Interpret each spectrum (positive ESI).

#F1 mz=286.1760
- +++ [>50%]: 127.0867 [C6H11N2O+]	155.0816 [C7H11N2O2+]
- ++ [10-50%]: 116.0707 [C5H10NO2+]	143.1181 [C7H15N2O+]	169.1337 [C9H17N2O+]	183.1493 [C10H19N2O+]	211.1079 [C10H15N2O3+ (loss of C3H9NO)]	229.1549 [C11H21N2O3+ (loss of C2H3NO)]	286.1761 [C13H24N3O4+ precursor]
- + [<10%]: 118.0863 [C5H12NO2+]	128.0707 [C6H10NO2+]	128.0900	129.1023	130.0864	132.1020	141.1023 [C7H13N2O+]	156.0851	169.0974	171.1129 [C8H15N2O2+]	173.0921 [C7H13N2O3+]	174.0875	175.1079	175.1190	184.0967	184.1526	189.1234 [C8H17N2O3+ (loss of C5H7NO)]	197.1287 [C10H17N2O2+ (loss of C3H7NO2)]	211.1443 [C11H19N2O2+ (loss of C2H5NO2)]	212.1111	227.1395	230.1586	240.1711	258.1564	268.1653	269.1133	269.1497 [C13H21N2O4+ (loss of NH3)]
Ion C13H24N3O4+, likely [M+H]+ of C13H23N3O4; structure open. Likely class: Polypeptides. Elutes at 61 s.
Chance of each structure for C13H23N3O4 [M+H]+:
Gly-Pro-Ile, CCC(C)C(NC(=O)C1CCCN1C(=O)CN)C(=O)O, p=20%
Gly-Pro-Leu, CC(C)CC(NC(=O)C1CCCN1C(=O)CN)C(=O)O, p=17%
not listed, p=63%

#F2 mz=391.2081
- +++ [>50%]: 307.1654 [C16H23N2O4+ (loss of CH8O4)]	355.1866 [C17H27N2O6+ (loss of 2 H2O)]
- ++ [10-50%]: 116.0707 [C5H10NO2+]	229.1549 [C11H21N2O3+]	230.1389 [C11H20NO4+]	356.1899	373.1971 [C17H29N2O7+ (loss of H2O)]
- + [<10%]: 129.1023	147.1128	149.0234	164.1071	184.0969	194.0812	194.1177	210.1126	212.1282	213.1361	231.1424	242.1024	244.1657	248.1493 [C11H22NO5+]	260.1130	308.1687	319.1653	337.1759 [C17H25N2O5+ (loss of 3 H2O)]	338.1794	374.2006	391.2075 [C17H31N2O8+ precursor]
Ion C17H31N2O8+, likely [M+H]+ of C17H30N2O8; structure open. Likely class: Carboxylic acids and derivatives. Elutes at 53 s.
Chance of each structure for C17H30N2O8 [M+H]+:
CC(C)CC(NCC(=O)C(O)C(O)C(O)CO)C(=O)N1CCCC1C(=O)O (in silico), p=15%
not listed, p=85%

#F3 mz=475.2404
- +++ [>50%]: 136.0758 [C8H10NO+]	185.1650 [C10H21N2O+]	263.0876 [C9H15N2O7+]	299.1393 [C17H19N2O3+]
- ++ [10-50%]: 129.1023	137.0791	148.0605 [C5H10NO4+]	188.0707 [C11H10NO2+]	199.1806 [C11H23N2O+]	205.0973 [C11H13N2O2+]	213.1599 [C11H21N2O2+]	225.1234 [C11H17N2O3+]	229.1185 [C10H17N2O4+]	245.0771 [C9H13N2O6+]	300.1428	311.1238 [C14H19N2O6+]	328.1870 [C15H26N3O5+]
- + [<10%]: 102.0550	110.0713	116.0708 [C5H10NO2+]	130.0500 [C5H8NO3+]	185.0557 [C7H9N2O4+]	186.1685	201.1237 [C9H17N2O3+]	203.0663 [C7H11N2O5+]	216.0981 [C8H14N3O4+]	217.0818 [C8H13N2O5+]	226.1186 [C10H16N3O3+]	228.0504 [C9H10NO6+]	229.1548 [C11H21N2O3+]	243.1343 [C11H19N2O4+]	244.1295 [C10H18N3O4+]	312.1279	327.1335 [C18H19N2O4+]	357.2133	376.1716 [C15H26N3O8+ (loss of C5H9NO)]
Ion C20H35N4O9+, likely [M+H]+ of C20H34N4O9; structure open. Likely class: Polypeptides. Elutes at 62 s.

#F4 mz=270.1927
- +++ [>50%]: 183.1129 [C9H15N2O2+ (loss of C3H9N3)]	270.1926 [C12H24N5O2+ precursor]
- ++ [10-50%]: 118.0863 [C5H12NO2+]	211.1442 [C11H19N2O2+ (loss of CH5N3)]	229.1185
- + [<10%]: 110.0714	116.0707	119.0896	138.0913	155.1180	183.1491	184.1163	210.1601	211.1078	212.1477	229.1548	230.1222	253.1660 [C12H21N4O2+ (loss of NH3)]
Ion C12H24N5O2+, likely [M+H]+ of C12H23N5O2; structure open. Likely class: Carboxylic acids and derivatives. Elutes at 60 s.
Chance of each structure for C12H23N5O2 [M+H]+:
cyclo(L-Leu-Arg), CC(C)CC1NC(=O)C(CCCNC(=N)N)NC1=O, p=50%
CCC(C)C1NC(=O)C(CCCNC(=N)N)NC1=O (in silico), p=6%
not listed, p=44%

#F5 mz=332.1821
- +++ [>50%]: 173.0922 [C7H13N2O3+]	187.1078 [C8H15N2O3+]	201.0870 [C8H13N2O4+]
- ++ [10-50%]: 102.0550 [C4H8NO2+]	132.1020 [C6H14NO2+]	155.0816 [C7H11N2O2+]	199.1806 [C11H23N2O+]	215.1029 [C9H15N2O4+]	219.1341 [C9H19N2O4+]	243.1340 [C11H19N2O4+ (loss of C3H7NO2)]
- + [<10%]: 110.0601	118.0863 [C5H12NO2+]	127.0867	128.0705	128.1070	129.1023	138.0551	142.0864	142.1227	156.0654	169.0973	174.0956	184.0605	185.1649	187.1441 [C9H19N2O2+]	188.1113	188.1282	197.1284 [C10H17N2O2+]	200.1839	201.1232	202.0908	215.1392 [C10H19N2O3+]	223.1080	227.1754 [C12H23N2O2+]	269.1134	314.2080
Ion C14H26N3O6+, likely [M+H]+ of C14H25N3O6; structure open. Elutes at 59 s.

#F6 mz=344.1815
- +++ [>50%]: 136.0758 [C8H10NO+]
- ++ [10-50%]: 199.1078 [C9H15N2O3+]	227.1028 [C10H15N2O4+]
- + [<10%]: 107.0492	119.0492	129.1023	165.0547	169.1336 [C9H17N2O+]	182.0813 [C9H12NO3+]	183.1129	197.1285	208.0605	211.1078	222.0762	229.1185 [C10H17N2O4+]	247.1292	299.1392	300.1232	344.1808 [C15H26N3O6+ precursor]
Ion C15H26N3O6+, likely [M+H]+ of C15H25N3O6; structure open. Elutes at 58 s.

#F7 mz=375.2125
- +++ [>50%]: 309.1810 [C16H25N2O4+ (loss of CH6O3)]
- ++ [10-50%]: 129.1023	132.1020 [C6H14NO2+]	133.0608 [C4H9N2O3+]	196.1333 [C11H18NO2+]	201.1234 [C9H17N2O3+]	229.1550 [C11H21N2O3+]	230.1389 [C11H20NO4+]	231.1704 [C11H23N2O3+]	239.1393 [C12H19N2O3+]	244.0930	245.0958	312.1917	339.1916 [C17H27N2O5+ (loss of 2 H2O)]	357.2018 [C17H29N2O6+ (loss of H2O)]
- + [<10%]: 129.0656 [C5H9N2O2+]	130.0499 [C5H8NO3+]	130.0864 [C6H12NO2+]	147.0765 [C5H11N2O3+]	147.1128 [C6H15N2O2+]	150.0915 [C9H12NO+]	164.1071 [C10H14NO+]	175.1193	181.0973 [C9H13N2O2+]	196.0969 [C10H14NO3+]	216.0981	216.1233 [C10H18NO4+]	226.0821	243.1341 [C11H19N2O4+]	247.1287 [C10H19N2O5+]	263.1756 [C15H23N2O2+]	267.1339	310.1846	321.1816 [C17H25N2O4+ (loss of 3 H2O)]	358.1792	375.2129 [C17H31N2O7+ precursor]
Ion C17H31N2O7+, likely [M+H]+ of C17H30N2O7; structure open. Elutes at 55 s.

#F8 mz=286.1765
- +++ [>50%]: 116.0707 [C5H10NO2+]	127.0867 [C6H11N2O+]	155.0816 [C7H11N2O2+]
- ++ [10-50%]: 128.0707 [C6H10NO2+]	129.1023	143.1180 [C7H15N2O+]	169.1336 [C9H17N2O+]	174.0875 [C6H12N3O3+]	183.1493 [C10H19N2O+]	197.1285 [C10H17N2O2+ (loss of C3H7NO2)]	211.1442 [C11H19N2O2+ (loss of C2H5NO2)]	227.1392 [C11H19N2O3+ (loss of C2H5NO)]	229.1549 [C11H21N2O3+ (loss of C2H3NO)]	245.0898	269.1128	286.1758 [C13H24N3O4+ precursor]
- + [<10%]: 110.0714 [C5H8N3+]	120.0809	128.0817	128.0898	130.0864 [C6H12NO2+]	132.1020	144.1019 [C7H14NO2+]	156.0770 [C6H10N3O2+]	156.0849	166.0613	171.1129 [C8H15N2O2+]	173.0921 [C7H13N2O3+]	184.0969 [C9H14NO3+]	189.1234 [C8H17N2O3+ (loss of C5H7NO)]	212.0918 [C10H14NO4+ (loss of C3H10N2)]	227.1027 [C10H15N2O4+ (loss of C3H9N)]	240.0867	243.1337 [C11H19N2O4+ (loss of C2H5N)]	258.1555	269.1495 [C13H21N2O4+ (loss of NH3)]
Ion C13H24N3O4+, likely [M+H]+ of C13H23N3O4; structure open. Likely class: Polypeptides. Elutes at 55 s.
Chance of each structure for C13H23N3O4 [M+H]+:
Gly-Pro-Ile, CCC(C)C(NC(=O)C1CCCN1C(=O)CN)C(=O)O, p=20%
Gly-Pro-Leu, CC(C)CC(NC(=O)C1CCCN1C(=O)CN)C(=O)O, p=17%
not listed, p=63%

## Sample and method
Organism: Mitsuaria sp. BK037
MS platform: Q Exactive
Run details: material: culture supernatant; medium: R2A; strain: Mitsuaria sp. BK037; extract: methanol-water (1:1); method: C18 reverse phase, positive mode, Q Exactive
Study: Populus trees 153 microbial isolates
Tags: Populus tree, Plant-microbiome
Accession: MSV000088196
